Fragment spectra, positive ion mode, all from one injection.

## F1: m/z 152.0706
152.0711=57 <C8H10NO2+ precursor>
137.0837=15
134.0595=33 <C8H8NO+ (loss of H2O)>
116.0485=3
111.0442=6 <C6H7O2+ (loss of C2H3N)>
110.0598=100 <C6H8NO+ (loss of C2H2O)>
109.0882=6
108.0806=12
107.0489=11
106.0650=5
94.0649=6
92.0497=18 <C6H6N+ (loss of C2H4O2)>
89.0389=7
79.0544=4
65.0388=10 <C5H5+ (loss of C3H5NO2)>
Which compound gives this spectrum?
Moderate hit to Acetaminophen, CC(=O)Nc1ccc(O)cc1; C8H9NO2 as [M+H]+. The formula is firmer than the structure. The spectrum does not separate it from 2-Acetamidophenol (CC(=O)Nc1ccccc1O). RT = 4.1 min

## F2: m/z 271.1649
271.1667=5 <C13H23N2O4+ precursor>
147.0765=39 <C5H11N2O3+ (loss of C8H12O)>
142.1228=8 <C8H16NO+ (loss of C5H7NO3)>
130.0499=82 <C5H8NO3+ (loss of C8H15NO)>
129.0651=25 <C5H9N2O2+ (loss of C8H14O2)>
125.0955=18 <C8H13O+ (loss of C5H10N2O3)>
116.0710=12
101.0712=12 <C4H9N2O+ (loss of C9H14O3)>
97.1010=20 <C7H13+ (loss of C6H10N2O4)>
86.0967=5
84.0443=100 <C4H6NO+ (loss of C9H17NO3)>
83.0857=4 <C6H11+ (loss of C7H12N2O4)>
83.0606=19 <C4H7N2+ (loss of C9H16O4)>
79.0544=4 <C6H7+ (loss of C7H16N2O4)>
70.0655=9
69.0699=5 <C5H9+>
56.0498=10 <C3H6N+>
55.0547=38 <C4H7+>
Annotation?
C13H22N2O4, seen as [M+H]+: FA 8:1 amide of glutamine. RT = 4.3 min

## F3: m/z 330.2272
330.2295=100 <C17H32NO5+ precursor>
271.1534=12 <C14H23O5+ (loss of C3H9N)>
187.1319=4 <C10H19O3+ (loss of C7H13NO2)>
169.1228=6 <C10H17O2+ (loss of C7H15NO3)>
144.1009=5
141.1273=4 <C9H17O+ (loss of C8H15NO4)>
127.1117=32 <C8H15O+>
123.1170=7 <C9H15+>
109.1013=69 <C8H13+>
85.0650=4 <C5H9O+>
85.0287=43 <C4H5O2+>
84.0811=6 <C5H10N+>
83.0861=4 <C6H11+>
81.0698=18 <C6H9+>
79.0547=5 <C6H7+>
67.0545=74 <C5H7+>
60.0811=15 <C3H10N+>
55.0544=11 <C4H7+>
Identity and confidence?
Level 3: CAR 10:1;O | C17H31NO5 | [M+H]+. RT = 4.4 min

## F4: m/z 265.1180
147.0767=11 <C5H11N2O3+ (*NC(CCC(N)=O)C(=O)O)>
136.0753=16 <C8H10NO+ (*NC(=O)Cc1ccccc1)>
130.0500=100 <C5H8NO3+ (*C(CCC(N)=O)C(=O)O)>
129.0654=11 <C5H9N2O2+ (loss of C8H8O2)>
101.0713=3 <C4H9N2O+ (loss of C9H8O3)>
91.0543=85 <C7H7+ benzyl/tropylium>
84.0444=96 <C4H6NO+ (loss of C9H11NO3)>
83.0606=9 <C4H7N2+ (loss of C9H10O4)>
65.0386=5
56.0499=8 <C3H6N+>
Best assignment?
Phenylacetylglutamine, C13H16N2O4, [M+H]+, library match (level 2). SMILES NC(=O)CCC(NC(=O)Cc1ccccc1)C(=O)O. RT = 4.6 min

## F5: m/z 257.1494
257.1488=17 <C12H21N2O4+ precursor>
240.1234=10 <C12H18NO4+ (loss of NH3)>
179.0689=8
147.0766=30 <C5H11N2O3+ (*NC(CCC(N)=O)C(=O)O)>
130.0499=93 <C5H8NO3+ (*C(CCC(N)=O)C(=O)O)>
129.0652=20 <C5H9N2O2+ (loss of C7H12O2)>
128.1068=9 <C7H14NO+ (*NC(=O)C=CCCCC)>
111.0808=18 <C7H11O+ (*C(=O)C=CCCCC)>
101.0713=7 <C4H9N2O+ (loss of C8H12O3)>
85.0285=3
84.0809=6
84.0443=100 <C4H6NO+ (loss of C8H15NO3)>
83.0858=16 <C6H11+ (*C=CCCCC)>
83.0605=10 <C4H7N2+ (loss of C8H14O4)>
69.0699=3 <C5H9+ (loss of C7H12N2O4)>
56.0497=8
55.0547=32 <C4H7+>
53.0026=2
Which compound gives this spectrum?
Level 2: C12H20N2O4 | [M+H]+ | CCCCC=CC(=O)NC(CCC(N)=O)C(=O)O. RT = 4.7 min

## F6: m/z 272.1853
272.1862=46 <C14H26NO4+ precursor>
213.1131=18 <C11H17O4+ (loss of C3H9N)>
184.1082=6
85.0286=100 <C4H5O2+ (loss of C10H21NO2)>
84.0810=2
83.0858=8 <C6H11+ (loss of C8H15NO4)>
70.0650=6 <C4H8N+>
60.0810=4 <C3H10N+>
57.0338=3
55.0547=7 <C4H7+>
What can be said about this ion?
Fragments are those of a acylcarnitine. Mass fits CAR 7:1, C14H25NO4, as [M+H]+. RT = 4.7 min

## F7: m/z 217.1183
199.1101=4
175.1073=26 <C7H15N2O3+ (loss of C2H2O)>
173.0793=3
171.1135=14 <C8H15N2O2+ (loss of CH2O2)>
158.0814=14 <C7H12NO3+ (loss of C2H5NO)>
157.0968=18 <C7H13N2O2+ (loss of C2H4O2)>
153.0901=4
130.0499=36 <C5H8NO3+ (loss of C4H9NO)>
129.1027=19 <C6H13N2O+ (loss of C3H4O3)>
115.0870=9 <C5H11N2O+ (loss of C4H6O3)>
112.0756=96 <C6H10NO+ (loss of C3H7NO3)>
91.0543=5 <C7H7+ (loss of C2H10N2O4)>
84.0810=3 <C5H10N+ (loss of C4H7NO4)>
84.0443=65
79.0538=6
70.0649=100 <C4H8N+ (loss of C5H9NO4)>
56.0497=5 <C3H6N+ (loss of C6H11NO4)>
55.0547=5
What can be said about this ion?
Formula C9H16N2O4, ion [M+H]+. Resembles 2,5-Bis(acetylamino)pentanoic acid (CC(=O)NCCCC(NC(C)=O)C(=O)O) but not peak for peak; possibly an isomer. RT = 4.8 min

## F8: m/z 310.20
310.2036=18 <C17H28NO4+ precursor>
265.1161=11
251.1278=6 <C14H19O4+ (loss of C3H9N)>
248.0914=6
181.0433=54
166.0202=8
148.0630=6
147.0768=10
136.0754=12 <C8H10NO+ (loss of C9H18O3)>
130.0502=100 <C5H8NO3+ (loss of C12H20O)>
129.0654=10
93.0700=5 <C7H9+>
91.0543=42 <C7H7+>
88.0393=5 <C3H6NO2+>
85.0286=61 <C4H5O2+>
84.0444=73 <C4H6NO+>
83.0606=5
56.0498=13 <C3H6N+>
Best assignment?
acylcarnitine; CAR 10:3; C17H27NO4; [M+H]+. RT = 4.9 min

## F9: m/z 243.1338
243.1328=10 <C11H19N2O4+ precursor>
226.1075=7 <C11H16NO4+ (loss of NH3)>
202.0468=3
197.1290=4 <C10H17N2O2+ (loss of CH2O2)>
147.0767=21 <C5H11N2O3+ (*NC(CCC(N)=O)C(=O)O)>
138.0909=4
130.0502=100 <C5H8NO3+ (*C(CCC(N)=O)C(=O)O)>
129.0655=15 <C5H9N2O2+ (loss of C6H10O2)>
114.0911=13 <C6H12NO+ (*NC(=O)C=CCCC)>
101.0706=5 <C4H9N2O+ (loss of C7H10O3)>
97.0648=8 <C6H9O+ (*C(=O)C=CCCC)>
84.0810=5
84.0445=98 <C4H6NO+ (loss of C7H13NO3)>
83.0601=12 <C4H7N2+ (loss of C7H12O4)>
69.0701=28 <C5H9+ (*C=CCCC)>
56.0500=8
53.0023=5
Which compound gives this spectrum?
C11H18N2O4, [M+H]+, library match (level 2). SMILES CCCC=CC(=O)NC(CCC(N)=O)C(=O)O. RT = 5.1 min

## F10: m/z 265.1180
265.1163=100 <C13H17N2O4+ precursor>
248.0904=17
247.1080=9 <C13H15N2O3+ (loss of H2O)>
217.1172=5
212.1032=13
210.8990=3
180.0656=9
147.0767=10 <C5H11N2O3+ (*NC(CCC(N)=O)C(=O)O)>
136.0755=12 <C8H10NO+ (*NC(=O)Cc1ccccc1)>
130.0502=92 <C5H8NO3+ (*C(CCC(N)=O)C(=O)O)>
129.0654=11 <C5H9N2O2+ (loss of C8H8O2)>
105.0334=14
101.0714=3 <C4H9N2O+ (loss of C9H8O3)>
91.0543=61 <C7H7+ benzyl/tropylium>
84.0445=69 <C4H6NO+ (loss of C9H11NO3)>
83.0607=7 <C4H7N2+ (loss of C9H10O4)>
65.0388=4
56.0498=5 <C3H6N+>
What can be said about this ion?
[M+H]+, C13H16N2O4, C(CC(N)=O)C(NC(=O)Cc1ccccc1)C(=O)O, Phenylacetylglutamine [level 2]. RT = 5.2 min

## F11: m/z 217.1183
217.1200=2 <C9H17N2O4+ precursor>
199.1069=3 <C9H15N2O3+ (loss of H2O)>
175.1070=13 <C7H15N2O3+ (loss of C2H2O)>
157.0977=9 <C7H13N2O2+ (loss of C2H4O2)>
129.1030=3 <C6H13N2O+ (loss of C3H4O3)>
116.0711=3 <C5H10NO2+ (loss of C4H7NO2)>
115.0867=6 <C5H11N2O+ (loss of C4H6O3)>
112.0755=58 <C6H10NO+ (loss of C3H7NO3)>
84.0807=5 <C5H10N+ (loss of C4H7NO4)>
70.0654=100 <C4H8N+ (loss of C5H9NO4)>
Best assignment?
Putatively 2,5-Bis(acetylamino)pentanoic acid (C9H16N2O4, [M+H]+): CC(=O)NCCCC(NC(C)=O)C(=O)O. RT = 5.3 min

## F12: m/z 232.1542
232.1533=39 <C11H22NO4+ precursor>
173.0815=15 <C8H13O4+ (loss of C3H9N)>
85.0286=100 <C4H5O2+ (loss of C7H17NO2)>
60.0810=8 <C3H10N+ (loss of C8H12O4)>
57.0336=4 <C3H5O+ (loss of C8H17NO3)>
What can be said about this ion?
[M]+ of CAR 4:0, C11H22NO4; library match, given at the level the spectrum supports. The spectrum gives chain length, not branching or attachment site. RT = 5.8 min

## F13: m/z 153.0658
153.0666=100 <C7H9N2O2+ precursor>
136.0392=2 <C7H6NO2+ (loss of NH3)>
135.0915=1
126.0554=18
113.1353=1
110.0598=14
108.0442=17 <C6H6NO+ (loss of CH3NO)>
107.0603=2
96.0442=7
95.0125=7 <C5H3O2+ (loss of C2H6N2)>
92.0496=61 <C6H6N+ (loss of CH3NO2)>
84.0443=3 <C4H6NO+ (loss of C3H3NO)>
80.0493=12 <C5H6N+ (loss of C2H3NO2)>
78.0337=1 <C5H4N+ (loss of C2H5NO2)>
70.0287=2
67.0418=1
53.0389=8 <C4H5+ (loss of C3H4N2O2)>
53.0026=1 <C3HO+ (loss of C4H8N2O)>
Best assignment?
Level 3: C7H8N2O2 | [M+H]+ | OC(=N)c1cn(C)ccc1=O or isomer. RT = 6.6 min

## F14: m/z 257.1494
257.1486=16 <C12H21N2O4+ precursor>
240.1440=14
240.1228=14 <C12H18NO4+ (loss of NH3)>
200.9291=3
194.1367=6
194.1188=12
147.0767=37 <C5H11N2O3+ (*NC(CCC(N)=O)C(=O)O)>
130.0500=98 <C5H8NO3+ (*C(CCC(N)=O)C(=O)O)>
129.0654=18 <C5H9N2O2+ (loss of C7H12O2)>
128.1070=5 <C7H14NO+ (*NC(=O)C=CCCCC)>
119.9318=3
111.0808=18 <C7H11O+ (*C(=O)C=CCCCC)>
101.0703=5 <C4H9N2O+ (loss of C8H12O3)>
84.0444=100 <C4H6NO+ (loss of C8H15NO3)>
83.0858=16 <C6H11+ (*C=CCCCC)>
83.0606=13 <C4H7N2+ (loss of C8H14O4)>
56.0497=5
55.0548=37 <C4H7+>
Identity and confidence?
Level 2: C12H20N2O4 | [M+H]+ | CCCCC=CC(=O)NC(CCC(N)=O)C(=O)O. RT = 7.1 min

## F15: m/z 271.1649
271.1665=6 <C13H23N2O4+ precursor>
147.0767=32 <C5H11N2O3+ (loss of C8H12O)>
142.1235=9 <C8H16NO+ (loss of C5H7NO3)>
130.0501=91 <C5H8NO3+ (loss of C8H15NO)>
129.0654=21 <C5H9N2O2+ (loss of C8H14O2)>
125.0959=18 <C8H13O+ (loss of C5H10N2O3)>
116.0708=6
101.0714=10 <C4H9N2O+ (loss of C9H14O3)>
97.1012=13 <C7H13+ (loss of C6H10N2O4)>
84.0445=100 <C4H6NO+ (loss of C9H17NO3)>
83.0858=3 <C6H11+ (loss of C7H12N2O4)>
83.0601=13 <C4H7N2+ (loss of C9H16O4)>
79.0538=3 <C6H7+ (loss of C7H16N2O4)>
70.0649=4
69.0699=3 <C5H9+>
56.0499=10 <C3H6N+>
55.0548=34 <C4H7+>
Annotation?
Lipid FA 8:1 amide of glutamine (C13H22N2O4, [M+H]+), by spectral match. The chain is known only by its carbons and double bonds. RT = 7.2 min

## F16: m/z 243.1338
243.1331=4 <C11H19N2O4+ precursor>
226.1070=4 <C11H16NO4+ (loss of NH3)>
147.0769=17 <C5H11N2O3+ (*NC(CCC(N)=O)C(=O)O)>
130.0502=90 <C5H8NO3+ (*C(CCC(N)=O)C(=O)O)>
129.0655=14 <C5H9N2O2+ (loss of C6H10O2)>
114.0911=12 <C6H12NO+ (*NC(=O)C=CCCC)>
101.0712=5 <C4H9N2O+ (loss of C7H10O3)>
97.0647=5 <C6H9O+ (*C(=O)C=CCCC)>
84.0444=100 <C4H6NO+ (loss of C7H13NO3)>
83.0606=10 <C4H7N2+ (loss of C7H12O4)>
69.0699=21 <C5H9+ (*C=CCCC)>
56.0498=7
53.0026=4
What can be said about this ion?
[M+H]+ of C11H18N2O4; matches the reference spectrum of CCCC=CC(=O)NC(CCC(N)=O)C(=O)O. Regioisomers cannot be ruled out by MS2. RT = 7.2 min

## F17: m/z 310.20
310.2034=29 <C17H28NO4+ precursor>
251.1277=8 <C14H19O4+ (loss of C3H9N)>
181.0431=31
167.1067=4
166.0199=4
149.0954=4
148.0629=4
130.0501=17 <C5H8NO3+ (loss of C12H20O)>
121.1012=8 <C9H13+ (loss of C8H15NO4)>
93.0700=8 <C7H9+>
91.0543=9 <C7H7+>
85.0285=100 <C4H5O2+>
84.0444=14 <C4H6NO+>
81.0695=4 <C6H9+>
79.0545=7 <C6H7+>
60.0810=5 <C3H10N+>
57.0337=4
56.0498=6 <C3H6N+>
Annotation?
CAR 10:3, C17H27NO4, [M+H]+; acylcarnitine by its class-specific fragments. RT = 7.2 min

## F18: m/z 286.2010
286.2024=39 <C15H28NO4+ precursor>
227.1266=13
97.1012=3 <C7H13+ (loss of C8H15NO4)>
85.0285=100 <C4H5O2+>
60.0810=8 <C3H10N+>
57.0338=4
55.0547=7 <C4H7+>
What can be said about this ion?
C15H27NO4, seen as [M+H]+: CAR 8:1. RT = 7.2 min

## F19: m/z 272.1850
272.1864=41 <C14H26NO4+ precursor>
213.1133=19
111.0808=5 <C7H11O+ (loss of C7H15NO3)>
85.0286=100 <C4H5O2+ (loss of C10H21NO2)>
83.0851=7 <C6H11+ (loss of C8H15NO4)>
60.0810=6 <C3H10N+>
57.0337=4 <C3H5O+>
55.0547=7 <C4H7+>
What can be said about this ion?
[M+H]+ of CAR 7:1, C14H25NO4 (rule-based lipid annotation). Double-bond position and branching are not determined. RT = 7.2 min

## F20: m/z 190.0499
190.0511=41 <C10H8NO3+ precursor>
162.0551=100 <C9H8NO2+ (loss of CO)>
134.0595=4 <C8H8NO+ (loss of C2O2)>
116.0497=28 <C8H6N+ (loss of C2H2O3)>
110.0598=4
89.0389=19 <C7H5+ (loss of C3H3NO3)>
84.0811=2
81.0336=3
Which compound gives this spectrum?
Level 2: Kynurenic acid | C10H7NO3 | [M+H]+ | O=C(O)c1cc(=O)c2ccccc2[nH]1. RT = 7.3 min

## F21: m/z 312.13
180.0882=100 <C7H10N5O+ (*n1cnc2c(=O)nc(N(C)C)[nH]c21)>
162.0766=2
153.0399=10 <C5H5N4O2+ (loss of C7H13NO3)>
137.0819=4 <C6H9N4+ (loss of C6H9NO5)>
128.0454=3 <C4H6N3O2+ (loss of C8H12N2O3)>
122.0587=2
110.0347=16 <C4H4N3O+>
98.9838=3
85.0287=10
71.0606=3 <C3H7N2+>
55.0292=3 <C2H3N2+>
What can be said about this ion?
Putatively N2,N2-Dimethylguanosine (C12H17N5O5, [M+H]+): CN(C)c1nc(=O)c2ncn(C3OC(CO)C(O)C3O)c2[nH]1. RT = 7.6 min

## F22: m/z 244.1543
244.1540=28 <C12H22NO4+ precursor>
199.0835=4
185.0811=24 <C9H13O4+ (loss of C3H9N)>
181.0732=6
171.0878=7
156.0649=4
107.0730=3
85.0285=100 <C4H5O2+ (loss of C8H17NO2)>
84.0810=3 <C5H10N+ (loss of C7H12O4)>
83.0491=10 <C5H7O+ (loss of C7H15NO3)>
60.0810=3 <C3H10N+ (loss of C9H12O4)>
57.0337=4 <C3H5O+ (loss of C9H17NO3)>
55.0549=6 <C4H7+ (loss of C8H15NO4)>
What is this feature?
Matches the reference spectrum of CAR 5:1: C12H22NO4, ion [M]+. RT = 7.7 min

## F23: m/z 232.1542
232.1535=37 <C11H22NO4+ precursor>
173.0814=14 <C8H13O4+ (loss of C3H9N)>
85.0286=100 <C4H5O2+ (loss of C7H17NO2)>
60.0810=7 <C3H10N+ (loss of C8H12O4)>
57.0336=3 <C3H5O+ (loss of C8H17NO3)>
Which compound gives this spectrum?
CAR 4:0, C11H22NO4, [M]+ (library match). RT = 8.0 min

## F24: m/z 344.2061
344.2048=100 <C17H30NO6+ precursor>
285.1298=15
267.1215=7
239.1273=24 <C13H19O4+ (loss of C4H11NO2)>
168.1030=12
165.0910=19 <C10H13O2+ (loss of C7H17NO4)>
150.0916=9 <C9H12NO+ (loss of C8H18O5)>
147.0802=7 <C10H11O+ (loss of C7H19NO5)>
137.0957=14 <C9H13O+>
128.0822=39
119.0856=14 <C9H11+>
109.1012=8 <C8H13+>
95.0856=30 <C7H11+>
93.0700=7 <C7H9+>
91.0544=12 <C7H7+>
85.0286=100 <C4H5O2+>
67.0545=18 <C5H7+>
60.0811=16 <C3H10N+>
Best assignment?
Fragments are those of a acylcarnitine. Mass fits CAR 10:2;O2, C17H29NO6, as [M+H]+. The places of the oxygens and of any double bond are not determined. RT = 8.2 min

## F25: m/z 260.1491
260.1470=85 <C12H22NO5+ precursor>
201.0750=17 <C9H13O5+ (loss of C3H9N)>
144.1014=5 <C7H14NO2+ (loss of C5H8O3)>
117.0546=5 <C5H9O3+ (loss of C7H13NO2)>
112.0509=4
99.0438=56 <C5H7O2+ (loss of C7H15NO3)>
85.0287=100 <C4H5O2+ (loss of C8H17NO3)>
84.0809=5 <C5H10N+ (loss of C7H12O5)>
71.0493=15 <C4H7O+ (loss of C8H15NO4)>
60.0811=13 <C3H10N+>
58.0655=3
57.0338=4 <C3H5O+>
Identity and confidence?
Level 3: CAR 5:1;O | C12H21NO5 | [M+H]+. RT = 8.5 min

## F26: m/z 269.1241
269.1248=14 <C11H17N4O4+ precursor>
251.1126=2
223.1182=7 <C10H15N4O2+ (loss of CH2O2)>
156.0777=49 <C6H10N3O2+ (*NC(Cc1cnc[nH]1)C(=O)O)>
114.0553=7 <C5H8NO2+ (*C(=O)CCNC(C)=O)>
110.0717=100 <C5H8N3+ histidine immonium>
95.0602=6 <C5H7N2+ (loss of C6H10N2O4)>
93.0445=12 <C5H5N2+ (loss of C6H12N2O4)>
83.0600=18 <C4H7N2+ (*Cc1cnc[nH]1)>
82.0524=3
72.0445=15 <C3H6NO+ (loss of C8H11N3O3)>
68.0496=2 <C4H6N+>
56.0499=4 <C3H6N+>
55.0180=5 <C3H3O+>
What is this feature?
N-Acetyl-L-carnosine, C11H16N4O4, [M+H]+, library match (level 2). SMILES CC(=O)NCCC(=O)NC(Cc1cnc[nH]1)C(=O)O. RT = 8.5 min

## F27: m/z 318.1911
318.1898=100 <C15H28NO6+ precursor>
259.1190=13
241.1071=4 <C12H17O5+ (loss of C3H11NO)>
175.0969=21 <C8H15O4+ (loss of C7H13NO2)>
157.0873=14
144.1029=3
139.0750=3 <C8H11O2+ (loss of C7H17NO4)>
115.0754=13 <C6H11O2+>
111.0809=3 <C7H11O+>
97.0648=8 <C6H9O+>
85.0287=61 <C4H5O2+>
84.0810=5 <C5H10N+>
83.0853=12 <C6H11+>
79.0538=8 <C6H7+>
71.0492=6 <C4H7O+>
69.0701=22 <C5H9+>
60.0811=15 <C3H10N+>
55.0543=8 <C4H7+>
Annotation?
Level 3: CAR 8:1;O2 | C15H27NO6 | [M+H]+. RT = 8.6 min

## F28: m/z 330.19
330.1896=100 <C16H28NO6+ precursor>
253.1059=13
225.1112=11 <C12H17O4+ (loss of C4H11NO2)>
169.0852=5 <C9H13O3+ (loss of C7H15NO3)>
151.0746=83 <C9H11O2+ (loss of C7H17NO4)>
144.1013=11 <C7H14NO2+ (loss of C9H14O4)>
136.0619=51
123.0805=52 <C8H11O+>
114.0657=11
110.0597=12 <C6H8NO+>
105.0702=5 <C8H9+>
95.0854=28 <C7H11+>
85.0650=9 <C5H9O+>
85.0285=95 <C4H5O2+>
81.0697=35 <C6H9+>
79.0544=13 <C6H7+>
67.0544=17 <C5H7+>
60.0810=21 <C3H10N+>
Identity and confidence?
Lipid: CAR 9:2;O2 (C16H27NO6, [M+H]+). RT = 8.7 min

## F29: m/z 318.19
318.1895=86 <C15H28NO6+ precursor>
259.1194=24
241.1068=5 <C12H17O5+ (loss of C3H11NO)>
213.1131=3
175.0965=33 <C8H15O4+ (*OC(=O)CCCCCCC(=O)O)>
157.0851=19 <C8H13O3+ (*C(=O)CCCCCCC(=O)O)>
144.1012=3 <C7H14NO2+ (*C(CCC(=O)[O-])[N+](C)(C)C)>
139.0753=8 <C8H11O2+ (loss of C7H17NO4)>
111.0808=6 <C7H11O+>
93.0701=6
85.0286=100 <C4H5O2+>
84.0809=4
83.0851=19 <C6H11+>
69.0700=9 <C5H9+>
60.0811=17 <C3H10N+ protonated trimethylamine>
57.0336=5
55.0544=15
What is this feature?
Suberoyl-L-carnitine, C15H27NO6, [M+H]+, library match (level 2). SMILES C[N+](C)(C)C(CCC(=O)[O-])OC(=O)CCCCCCC(=O)O. RT = 9.2 min

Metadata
Species: Homo sapiens
Mass spectrometer: Q Exactive
Run details: clinical group: resistant hypertension patients; material: urine; extract: chloroform/methanol/water (1:3:1); method: pHILIC, Q Exactive, positive mode MS/MS; smoking: ExSmoker
Data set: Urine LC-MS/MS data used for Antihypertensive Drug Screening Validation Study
